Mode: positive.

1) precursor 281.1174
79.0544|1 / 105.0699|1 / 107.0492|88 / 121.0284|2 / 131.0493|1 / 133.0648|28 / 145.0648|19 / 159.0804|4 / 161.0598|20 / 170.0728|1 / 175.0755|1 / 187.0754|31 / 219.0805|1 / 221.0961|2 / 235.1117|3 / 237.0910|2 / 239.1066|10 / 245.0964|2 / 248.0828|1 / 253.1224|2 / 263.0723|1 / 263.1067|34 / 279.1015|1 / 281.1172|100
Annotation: The ion is C18H17O3+. (p = 1.00). It comes off at 3.3 min.
Assigned peaks: 107.0492 C7H7O+ | 133.0648 C9H9O+ | 145.0648 C10H9O+ | 159.0804 C11H11O+ | 161.0598 C10H9O2+ | 187.0754 C12H11O2+ loss of C6H6O | 239.1066 C16H15O2+ loss of C2H2O | 263.1067 C18H15O2+ loss of H2O | 281.1172 C18H17O3+ precursor

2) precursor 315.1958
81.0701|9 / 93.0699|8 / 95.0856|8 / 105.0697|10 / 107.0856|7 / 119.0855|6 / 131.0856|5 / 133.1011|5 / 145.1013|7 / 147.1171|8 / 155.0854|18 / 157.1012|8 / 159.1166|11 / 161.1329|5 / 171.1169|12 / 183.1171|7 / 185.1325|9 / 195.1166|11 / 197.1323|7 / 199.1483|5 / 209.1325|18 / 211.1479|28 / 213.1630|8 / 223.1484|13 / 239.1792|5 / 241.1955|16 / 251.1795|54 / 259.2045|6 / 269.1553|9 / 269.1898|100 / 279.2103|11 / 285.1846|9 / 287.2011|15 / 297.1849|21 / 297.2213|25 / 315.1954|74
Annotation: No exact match. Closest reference: 7beta,18-Dihydroxykaurenolide, C=C1CC23CC1CCC2C1(C)CCCC2(CO)C(=O)OC(C21)C3O ([M+H]+ 333.2060), shifted by -18.0106 (-H2O). That gives C20H27O3+. Treat the relationship as a lead only. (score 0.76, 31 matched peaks). It comes off at 3.1 min.
Assigned peaks: 81.0701 C6H9+ | 93.0699 C7H9+ | 95.0856 C7H11+ | 105.0697 C8H9+ | 107.0856 C8H11+ | 119.0855 C9H11+ | 131.0856 C10H11+ | 145.1013 C11H13+ | 147.1171 C11H15+ | 155.0854 C12H11+ | 157.1012 C12H13+ | 159.1166 C12H15+ | 161.1329 C12H17+ | 171.1169 C13H15+ | 183.1171 C14H15+ | 185.1325 C14H17+ | 195.1166 C15H15+ | 197.1323 C15H17+ | 199.1483 C15H19+ | 209.1325 C16H17+ | 211.1479 C16H19+ | 223.1484 C17H19+ loss of C3H8O3 | 241.1955 C18H25+ loss of C2H2O3 | 251.1795 C19H23+ loss of CH2O2 + H2O | 269.1898 C19H25O+ loss of CH2O2 | 287.2011 C19H27O2+ loss of CO | 297.1849 C20H25O2+ loss of H2O | 315.1954 C20H27O3+ precursor

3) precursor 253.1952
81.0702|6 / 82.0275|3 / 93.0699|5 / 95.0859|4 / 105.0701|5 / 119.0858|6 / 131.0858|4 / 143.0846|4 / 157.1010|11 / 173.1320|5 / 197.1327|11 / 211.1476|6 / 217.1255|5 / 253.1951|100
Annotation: Tentative composition C19H25+. (p = 0.88). It comes off at 3.0 min.
Assigned peaks: 81.0702 C6H9+ | 93.0699 C7H9+ | 95.0859 C7H11+ | 105.0701 C8H9+ | 119.0858 C9H11+ | 131.0858 C10H11+ | 143.0846 C11H11+ | 157.1010 C12H13+ loss of C7H12 | 173.1320 C13H17+ loss of C6H8 | 197.1327 C15H17+ loss of C4H8 | 211.1476 C16H19+ loss of C3H6 | 253.1951 C19H25+ precursor

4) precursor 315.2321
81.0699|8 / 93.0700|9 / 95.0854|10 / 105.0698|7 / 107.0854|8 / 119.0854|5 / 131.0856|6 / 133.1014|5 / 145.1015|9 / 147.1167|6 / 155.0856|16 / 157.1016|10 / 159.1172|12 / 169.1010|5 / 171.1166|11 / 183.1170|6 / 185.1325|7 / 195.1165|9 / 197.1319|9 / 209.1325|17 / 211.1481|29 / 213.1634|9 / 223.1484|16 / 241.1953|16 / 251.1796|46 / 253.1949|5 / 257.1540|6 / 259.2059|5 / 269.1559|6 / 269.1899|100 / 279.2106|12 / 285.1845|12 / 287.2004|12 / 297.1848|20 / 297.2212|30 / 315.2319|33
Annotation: The ion is C21H31O2+. Likely class: Steroids and steroid derivatives. (p = 1.00). It comes off at 3.1 min.
Assigned peaks: 81.0699 C6H9+ | 93.0700 C7H9+ | 95.0854 C7H11+ | 105.0698 C8H9+ | 107.0854 C8H11+ | 119.0854 C9H11+ | 131.0856 C10H11+ | 133.1014 C10H13+ | 145.1015 C11H13+ | 147.1167 C11H15+ | 155.0856 C12H11+ | 157.1016 C12H13+ | 159.1172 C12H15+ | 169.1010 C13H13+ | 171.1166 C13H15+ | 183.1170 C14H15+ | 185.1325 C14H17+ | 197.1319 C15H17+ | 211.1481 C16H19+ | 213.1634 C16H21+ | 241.1953 C18H25+ loss of C3H6O2 | 251.1796 C19H23+ loss of C2H8O2 | 253.1949 C19H25+ loss of C2H6O2 | 257.1540 C17H21O2+ loss of C4H10 | 259.2059 C18H27O+ loss of C3H4O | 269.1899 C19H25O+ loss of C2H6O | 279.2106 C21H27+ loss of 2 H2O | 285.1845 C19H25O2+ loss of C2H6 | 287.2004 C19H27O2+ loss of C2H4 | 297.2212 C21H29O+ loss of H2O | 315.2319 C21H31O2+ precursor

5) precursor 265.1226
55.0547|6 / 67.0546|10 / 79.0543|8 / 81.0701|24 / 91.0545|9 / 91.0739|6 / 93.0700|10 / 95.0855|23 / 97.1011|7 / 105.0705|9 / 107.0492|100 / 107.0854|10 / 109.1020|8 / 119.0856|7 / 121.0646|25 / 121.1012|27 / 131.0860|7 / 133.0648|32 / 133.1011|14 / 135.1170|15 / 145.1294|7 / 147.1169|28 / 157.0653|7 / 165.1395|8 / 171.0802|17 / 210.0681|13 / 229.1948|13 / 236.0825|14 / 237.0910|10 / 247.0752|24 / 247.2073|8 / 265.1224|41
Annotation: The ion is C18H17O2+. (p = 1.00). It comes off at 3.2 min.
Possible structures (probability): Oc1ccc(C2Oc3ccc(O)cc3C3CCCC32)cc1 as [M+H-H2O]+ 11% | 4-[4-(4-hydroxyphenyl)cyclohexa-1,4-dien-1-yl]phenol, Oc1ccc(C2=CCC(c3ccc(O)cc3)=CC2)cc1 as [M+H]+ 9% | 3'-methyl-2,2'-spirobi[1,3-dihydroindene]-1',5,5'-triol, CC1c2cc(O)ccc2C(O)C12Cc1ccc(O)cc1C2 as [M+H-H2O]+ 6% | not listed 74%
Assigned peaks: 55.0547 C4H7+ | 67.0546 C5H7+ | 79.0543 C6H7+ | 81.0701 C6H9+ | 91.0545 C7H7+ | 93.0700 C7H9+ | 95.0855 C7H11+ | 105.0705 C8H9+ | 107.0492 C7H7O+ | 107.0854 C8H11+ | 119.0856 C9H11+ | 121.0646 C8H9O+ | 131.0860 C10H11+ | 133.0648 C9H9O+ | 133.1011 C10H13+ | 157.0653 C11H9O+ | 171.0802 C12H11O+ loss of C6H6O | 210.0681 C14H10O2+• | 236.0825 C16H12O2+• | 237.0910 C16H13O2+ loss of C2H4 | 265.1224 C18H17O2+ precursor

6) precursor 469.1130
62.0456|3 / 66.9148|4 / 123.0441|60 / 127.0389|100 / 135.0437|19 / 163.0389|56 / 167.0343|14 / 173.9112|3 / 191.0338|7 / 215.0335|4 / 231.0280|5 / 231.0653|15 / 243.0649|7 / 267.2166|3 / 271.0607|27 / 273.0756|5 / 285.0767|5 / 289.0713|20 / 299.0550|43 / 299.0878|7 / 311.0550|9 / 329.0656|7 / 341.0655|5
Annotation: The ion is C24H21O10+. Likely class: Flavonoids. (p = 0.95). It comes off at 3.0 min.
Assigned peaks: 123.0441 C7H7O2+ | 127.0389 C6H7O3+ | 135.0437 C8H7O2+ | 163.0389 C9H7O3+ | 167.0343 C8H7O4+ | 191.0338 C10H7O4+ | 231.0280 C12H7O5+ | 231.0653 C13H11O4+ | 243.0649 C14H11O4+ | 271.0607 C15H11O5+ | 273.0756 C15H13O5+ | 285.0767 C16H13O5+ | 289.0713 C15H13O6+ | 299.0550 C16H11O6+ | 311.0550 C17H11O6+ | 329.0656 C17H13O7+ | 341.0655 C18H13O7+

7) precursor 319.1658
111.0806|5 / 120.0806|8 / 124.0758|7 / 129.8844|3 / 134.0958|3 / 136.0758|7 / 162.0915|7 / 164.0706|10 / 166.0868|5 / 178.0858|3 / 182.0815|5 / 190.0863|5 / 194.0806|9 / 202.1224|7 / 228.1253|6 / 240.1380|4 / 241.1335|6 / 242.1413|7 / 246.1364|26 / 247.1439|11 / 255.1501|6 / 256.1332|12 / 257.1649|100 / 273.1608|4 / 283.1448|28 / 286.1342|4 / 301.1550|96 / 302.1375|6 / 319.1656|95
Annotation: C17H23N2O4+; most likely C17H22N2O4 as [M+H]+. No structure assigned. (p = 0.88). It comes off at 3.1 min.
Assigned peaks: 111.0806 C7H11O+ | 120.0806 C8H10N+ | 124.0758 C7H10NO+ | 136.0758 C8H10NO+ | 162.0915 C10H12NO+ | 164.0706 C9H10NO2+ | 166.0868 C9H12NO2+ | 182.0815 C9H12NO3+ | 190.0863 C11H12NO2+ | 194.0806 C10H12NO3+ | 202.1224 C13H16NO+ | 240.1380 C16H18NO+ loss of CH5NO3 | 241.1335 C15H17N2O+ loss of C2H6O3 | 246.1364 C14H18N2O2+• | 247.1439 C14H19N2O2+ loss of C3H4O2 | 255.1501 C16H19N2O+ loss of CH2O2 + H2O | 256.1332 C16H18NO2+ loss of CH5NO2 | 257.1649 C16H21N2O+ loss of CH2O3 | 273.1608 C16H21N2O2+ loss of CH2O2 | 283.1448 C17H19N2O2+ loss of 2 H2O | 301.1550 C17H21N2O3+ loss of H2O | 319.1656 C17H23N2O4+ precursor

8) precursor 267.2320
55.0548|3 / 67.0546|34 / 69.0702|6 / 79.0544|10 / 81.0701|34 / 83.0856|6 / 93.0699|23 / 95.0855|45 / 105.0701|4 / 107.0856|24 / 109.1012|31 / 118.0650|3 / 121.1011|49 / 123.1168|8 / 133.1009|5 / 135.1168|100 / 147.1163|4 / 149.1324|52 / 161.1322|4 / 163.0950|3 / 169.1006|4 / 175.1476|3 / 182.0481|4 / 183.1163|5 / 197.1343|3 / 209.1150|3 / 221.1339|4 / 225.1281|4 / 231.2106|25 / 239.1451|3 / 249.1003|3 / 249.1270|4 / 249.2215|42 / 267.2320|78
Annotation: The ion is C17H31O2+. (p = 1.00). It comes off at 3.0 min.
Assigned peaks: 67.0546 C5H7+ | 69.0702 C5H9+ | 79.0544 C6H7+ | 81.0701 C6H9+ | 83.0856 C6H11+ | 93.0699 C7H9+ | 95.0855 C7H11+ | 105.0701 C8H9+ | 107.0856 C8H11+ | 109.1012 C8H13+ | 123.1168 C9H15+ | 133.1009 C10H13+ | 135.1168 C10H15+ | 149.1324 C11H17+ | 231.2106 C17H27+ loss of 2 H2O | 249.2215 C17H29O+ loss of H2O | 267.2320 C17H31O2+ precursor

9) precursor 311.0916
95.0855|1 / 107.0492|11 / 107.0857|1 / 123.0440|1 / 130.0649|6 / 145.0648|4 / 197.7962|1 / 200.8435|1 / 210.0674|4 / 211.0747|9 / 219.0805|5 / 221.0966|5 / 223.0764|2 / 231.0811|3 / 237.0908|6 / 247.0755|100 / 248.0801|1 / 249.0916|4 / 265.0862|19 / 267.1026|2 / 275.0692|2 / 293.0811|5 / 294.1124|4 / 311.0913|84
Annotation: C18H15O5+; most likely C18H14O5 as [M+H]+. No structure assigned. (p = 0.97). It comes off at 3.2 min.
Assigned peaks: 107.0492 C7H7O+ | 211.0747 C14H11O2+ | 219.0805 C16H11O+ loss of C2H4O4 | 221.0966 C16H13O+ loss of C2H2O4 | 237.0908 C16H13O2+ loss of C2H2O3 | 247.0755 C17H11O2+ loss of CH2O2 + H2O | 265.0862 C17H13O3+ loss of CH2O2 | 293.0811 C18H13O4+ loss of H2O | 311.0913 C18H15O5+ precursor

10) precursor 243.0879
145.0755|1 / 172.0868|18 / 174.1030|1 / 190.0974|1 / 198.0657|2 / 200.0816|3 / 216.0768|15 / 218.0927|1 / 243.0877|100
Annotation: Level 2: lumichrome | C12H10N4O2 | [M+H]+ | Cc1cc2nc3[nH]c(=O)[nH]c(=O)c3nc2cc1C. Compound class: Organoheterocyclic compounds / Pteridines and derivatives. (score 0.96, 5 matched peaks). It comes off at 3.3 min.
Assigned peaks: 172.0868 C10H10N3+ loss of C2HNO2 | 198.0657 C11H8N3O+ loss of CH3NO | 200.0816 C11H10N3O+ loss of HNCO | 216.0768 C11H10N3O2+ loss of HCN | 243.0877 C12H11N4O2+ precursor

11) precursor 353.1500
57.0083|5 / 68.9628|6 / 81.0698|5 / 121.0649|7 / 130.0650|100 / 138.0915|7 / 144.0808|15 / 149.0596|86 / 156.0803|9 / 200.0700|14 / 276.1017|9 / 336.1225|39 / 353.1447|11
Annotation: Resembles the [M+H]+ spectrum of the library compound (O=C(O)C(Cc1c[nH]c2ccccc12)NCC=Cc1ccccc1, m/z 321.1598); the precursor differs by +O2. That gives C20H20N2O4 ([M+H]+). Probably two more oxygens; the site is not known. The scaffold is a hypothesis. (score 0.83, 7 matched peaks). It comes off at 2.9 min.
Assigned peaks: 130.0650 C9H8N+ | 144.0808 C10H10N+ | 149.0596 C9H9O2+ | 156.0803 C11H10N+ | 200.0700 C12H10NO2+ | 276.1017 C18H14NO2+ loss of C2H7NO2 | 336.1225 C20H18NO4+ loss of NH3

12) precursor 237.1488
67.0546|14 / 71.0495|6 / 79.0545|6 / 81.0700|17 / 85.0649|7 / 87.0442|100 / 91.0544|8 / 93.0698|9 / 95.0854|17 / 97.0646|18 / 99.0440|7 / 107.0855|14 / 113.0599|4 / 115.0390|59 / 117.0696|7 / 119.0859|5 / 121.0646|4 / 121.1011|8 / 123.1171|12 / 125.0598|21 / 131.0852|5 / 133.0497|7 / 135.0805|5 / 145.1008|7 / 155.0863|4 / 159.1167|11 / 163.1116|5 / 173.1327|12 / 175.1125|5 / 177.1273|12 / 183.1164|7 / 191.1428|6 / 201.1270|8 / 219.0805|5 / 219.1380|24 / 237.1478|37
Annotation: The ion is C14H21O3+. (p = 0.99). It comes off at 3.3 min.
Assigned peaks: 67.0546 C5H7+ | 71.0495 C4H7O+ | 79.0545 C6H7+ | 81.0700 C6H9+ | 85.0649 C5H9O+ | 87.0442 C4H7O2+ | 91.0544 C7H7+ | 93.0698 C7H9+ | 95.0854 C7H11+ | 97.0646 C6H9O+ | 99.0440 C5H7O2+ | 107.0855 C8H11+ | 113.0599 C6H9O2+ | 115.0390 C5H7O3+ | 117.0696 C9H9+ | 119.0859 C9H11+ | 121.0646 C8H9O+ | 123.1171 C9H15+ | 125.0598 C7H9O2+ | 131.0852 C10H11+ | 135.0805 C9H11O+ | 145.1008 C11H13+ loss of C3H8O3 | 155.0863 C12H11+ loss of C2H10O3 | 159.1167 C12H15+ loss of C2H6O3 | 163.1116 C11H15O+ loss of C3H6O2 | 173.1327 C13H17+ loss of CH2O2 + H2O | 175.1125 C12H15O+ loss of C2H6O2 | 177.1273 C12H17O+ loss of C2H4O2 | 183.1164 C14H15+ loss of 3 H2O | 191.1428 C13H19O+ loss of CH2O2 | 201.1270 C14H17O+ loss of 2 H2O | 219.1380 C14H19O2+ loss of H2O | 237.1478 C14H21O3+ precursor

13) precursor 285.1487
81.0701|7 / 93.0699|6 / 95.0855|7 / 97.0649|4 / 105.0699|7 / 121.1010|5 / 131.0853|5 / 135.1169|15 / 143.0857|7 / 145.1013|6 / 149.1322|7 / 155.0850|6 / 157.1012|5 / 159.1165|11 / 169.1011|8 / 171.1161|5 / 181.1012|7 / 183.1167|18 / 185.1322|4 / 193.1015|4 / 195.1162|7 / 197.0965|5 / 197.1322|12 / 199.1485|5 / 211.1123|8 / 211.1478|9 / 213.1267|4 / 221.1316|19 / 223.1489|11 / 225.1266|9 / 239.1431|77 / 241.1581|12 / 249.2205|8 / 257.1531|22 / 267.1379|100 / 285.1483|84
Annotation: The ion is C18H21O3+. (p = 1.00). It comes off at 3.0 min.
Assigned peaks: 81.0701 C6H9+ | 93.0699 C7H9+ | 95.0855 C7H11+ | 97.0649 C6H9O+ | 105.0699 C8H9+ | 131.0853 C10H11+ | 135.1169 C10H15+ | 143.0857 C11H11+ | 145.1013 C11H13+ | 149.1322 C11H17+ | 155.0850 C12H11+ | 157.1012 C12H13+ | 159.1165 C12H15+ | 169.1011 C13H13+ | 171.1161 C13H15+ | 181.1012 C14H13+ | 183.1167 C14H15+ | 185.1322 C14H17+ | 193.1015 C15H13+ loss of C3H8O3 | 195.1162 C15H15+ loss of C3H6O3 | 197.0965 C14H13O+ loss of C4H8O2 | 197.1322 C15H17+ loss of C3H4O3 | 199.1485 C15H19+ loss of C3H2O3 | 211.1123 C15H15O+ loss of C3H6O2 | 211.1478 C16H19+ loss of C2H2O3 | 213.1267 C15H17O+ loss of C3H4O2 | 221.1316 C17H17+ loss of CH2O2 + H2O | 223.1489 C17H19+ loss of CH2O3 | 225.1266 C16H17O+ loss of C2H4O2 | 239.1431 C17H19O+ loss of CH2O2 | 241.1581 C17H21O+ loss of CO2 | 257.1531 C17H21O2+ loss of CO | 267.1379 C18H19O2+ loss of H2O | 285.1483 C18H21O3+ precursor

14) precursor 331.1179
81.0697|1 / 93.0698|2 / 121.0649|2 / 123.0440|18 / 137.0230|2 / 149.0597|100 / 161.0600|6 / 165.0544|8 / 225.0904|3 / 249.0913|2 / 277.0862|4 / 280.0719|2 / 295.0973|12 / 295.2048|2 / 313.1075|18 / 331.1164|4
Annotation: C18H19O6+; most likely C18H18O6 as [M+H]+. No structure assigned. Likely class: Furanoid lignans. (p = 0.99). It comes off at 3.0 min.
Possible structures for C18H18O6 [M+H]+ (probability): 3,4-bis[(3,4-dihydroxyphenyl)methyl]oxolan-2-one, O=C1OCC(Cc2ccc(O)c(O)c2)C1Cc1ccc(O)c(O)c1 13% | O=C1OCC(Cc2cc(O)cc(O)c2)C1Cc1cc(O)cc(O)c1 (in silico) 6% | not listed 81%
Assigned peaks: 123.0440 C7H7O2+ | 149.0597 C9H9O2+ | 161.0600 C10H9O2+ | 165.0544 C9H9O3+ | 295.0973 C18H15O4+ loss of 2 H2O | 313.1075 C18H17O5+ loss of H2O | 331.1164 C18H19O6+ precursor

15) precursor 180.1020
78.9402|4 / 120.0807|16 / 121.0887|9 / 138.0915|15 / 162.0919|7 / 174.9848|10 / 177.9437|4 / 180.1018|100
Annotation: The ion is C10H14NO2+. (p = 0.99). It comes off at 3.2 min.
Assigned peaks: 120.0807 C8H10N+ loss of C2H4O2 | 138.0915 C8H12NO+ loss of C2H2O | 162.0919 C10H12NO+ loss of H2O | 180.1018 C10H14NO2+ precursor

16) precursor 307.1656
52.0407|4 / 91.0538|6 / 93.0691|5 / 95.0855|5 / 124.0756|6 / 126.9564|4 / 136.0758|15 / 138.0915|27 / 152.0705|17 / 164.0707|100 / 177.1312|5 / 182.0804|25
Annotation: The ion is C16H23N2O4+. (p = 0.99). It comes off at 3.1 min.
Assigned peaks: 91.0538 C7H7+ | 93.0691 C7H9+ | 95.0855 C7H11+ | 124.0756 C7H10NO+ | 136.0758 C8H10NO+ | 138.0915 C8H12NO+ | 152.0705 C8H10NO2+ | 164.0707 C9H10NO2+ | 182.0804 C9H12NO3+

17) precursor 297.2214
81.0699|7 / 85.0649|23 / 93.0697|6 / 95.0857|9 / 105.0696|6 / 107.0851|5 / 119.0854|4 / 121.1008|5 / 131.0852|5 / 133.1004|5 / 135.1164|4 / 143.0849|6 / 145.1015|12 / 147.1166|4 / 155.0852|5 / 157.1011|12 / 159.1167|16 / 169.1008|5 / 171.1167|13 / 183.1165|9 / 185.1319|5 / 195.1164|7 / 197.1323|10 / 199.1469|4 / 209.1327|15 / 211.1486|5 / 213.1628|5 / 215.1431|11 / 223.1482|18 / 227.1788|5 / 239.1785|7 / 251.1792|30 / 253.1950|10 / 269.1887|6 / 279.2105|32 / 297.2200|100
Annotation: The ion is C21H29O+. Likely class: Steroids and steroid derivatives. (p = 1.00). It comes off at 3.0 min.
Assigned peaks: 81.0699 C6H9+ | 85.0649 C5H9O+ | 93.0697 C7H9+ | 95.0857 C7H11+ | 105.0696 C8H9+ | 107.0851 C8H11+ | 119.0854 C9H11+ | 131.0852 C10H11+ | 133.1004 C10H13+ | 135.1164 C10H15+ | 143.0849 C11H11+ | 145.1015 C11H13+ | 147.1166 C11H15+ | 155.0852 C12H11+ | 157.1011 C12H13+ | 159.1167 C12H15+ | 169.1008 C13H13+ | 171.1167 C13H15+ | 183.1165 C14H15+ | 185.1319 C14H17+ | 195.1164 C15H15+ | 197.1323 C15H17+ | 209.1327 C16H17+ loss of C5H12O | 211.1486 C16H19+ loss of C5H10O | 215.1431 C15H19O+ loss of C6H10 | 223.1482 C17H19+ loss of C4H10O | 227.1788 C17H23+ loss of C4H6O | 251.1792 C19H23+ loss of C2H6O | 253.1950 C19H25+ loss of C2H4O | 279.2105 C21H27+ loss of H2O | 297.2200 C21H29O+ precursor

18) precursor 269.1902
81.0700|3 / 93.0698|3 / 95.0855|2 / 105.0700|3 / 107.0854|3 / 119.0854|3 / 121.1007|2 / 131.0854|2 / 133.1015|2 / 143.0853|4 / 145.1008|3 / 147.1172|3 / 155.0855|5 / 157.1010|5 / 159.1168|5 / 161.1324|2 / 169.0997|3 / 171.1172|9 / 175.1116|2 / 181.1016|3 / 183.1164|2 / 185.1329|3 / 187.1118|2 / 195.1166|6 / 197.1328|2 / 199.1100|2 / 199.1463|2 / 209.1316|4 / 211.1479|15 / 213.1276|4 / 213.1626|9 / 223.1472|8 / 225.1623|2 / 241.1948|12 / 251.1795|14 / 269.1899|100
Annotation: The ion is C19H25O+. (p = 1.00). It comes off at 3.1 min.
Assigned peaks: 81.0700 C6H9+ | 93.0698 C7H9+ | 95.0855 C7H11+ | 105.0700 C8H9+ | 107.0854 C8H11+ | 119.0854 C9H11+ | 131.0854 C10H11+ | 133.1015 C10H13+ | 143.0853 C11H11+ | 145.1008 C11H13+ | 147.1172 C11H15+ | 155.0855 C12H11+ | 157.1010 C12H13+ | 159.1168 C12H15+ | 161.1324 C12H17+ | 171.1172 C13H15+ loss of C6H10O | 175.1116 C12H15O+ loss of C7H10 | 181.1016 C14H13+ loss of C5H12O | 183.1164 C14H15+ loss of C5H10O | 185.1329 C14H17+ loss of C5H8O | 187.1118 C13H15O+ loss of C6H10 | 195.1166 C15H15+ loss of C4H10O | 197.1328 C15H17+ loss of C4H8O | 209.1316 C16H17+ loss of C3H8O | 211.1479 C16H19+ loss of C3H6O | 213.1276 C15H17O+ loss of C4H8 | 223.1472 C17H19+ loss of C2H6O | 241.1948 C18H25+ loss of CO | 251.1795 C19H23+ loss of H2O | 269.1899 C19H25O+ precursor

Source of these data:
Source given for the study: environmental samples
Acquired on: Q Exactive
Method: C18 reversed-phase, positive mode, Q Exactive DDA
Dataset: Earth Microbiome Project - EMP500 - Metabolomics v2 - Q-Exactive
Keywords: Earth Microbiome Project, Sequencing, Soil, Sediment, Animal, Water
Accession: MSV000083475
